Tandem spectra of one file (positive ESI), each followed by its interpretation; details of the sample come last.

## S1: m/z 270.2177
- top (> 50 %): 225.1602 [C12H21N2O2+] 270.2176 [C14H28N3O2+ precursor]
- high (15–50 %): 168.1023 [C9H14NO2+] 207.1504 [C12H19N2O+]
- mid (4–15 %): 98.0603 [C5H8NO+] 126.0920 [C7H12NO+] 140.1074 [C8H14NO+] 167.1180 [C9H15N2O+]
Annotation: Ion C14H28N3O2+, likely [M+H]+ of C14H27N3O2; structure open. Confidence 0.90. Observed at 14.9 min.

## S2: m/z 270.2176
- top (> 50 %): 225.1601 [C12H21N2O2+] 270.2176 [C14H28N3O2+ precursor]
- high (15–50 %): 168.1023 [C9H14NO2+] 207.1490 [C12H19N2O+]
- mid (4–15 %): 98.0603 [C5H8NO+] 126.0915 [C7H12NO+] 140.1072 [C8H14NO+] 167.1184 [C9H15N2O+]
- low (≤ 4 %): 225.1809
Annotation: Ion C14H28N3O2+, likely [M+H]+ of C14H27N3O2; structure open. Confidence 0.90. Observed at 14.8 min.

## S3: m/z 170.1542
- top (> 50 %): 128.1435 [C8H18N+]
- high (15–50 %): 170.1540 [C10H20NO+ precursor]
- mid (4–15 %): 111.1172 [C8H15+]
Annotation: Ion C10H20NO+, likely [M+H]+ of C10H19NO; structure open. Confidence 0.93. Observed at 14.9 min.

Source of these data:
Instrument: Q Exactive
This injection: run type: pooled QC; method: Scherzo column, positive ESI, Q Exactive
Study: Tomato Endophyte Positive Mode
Repository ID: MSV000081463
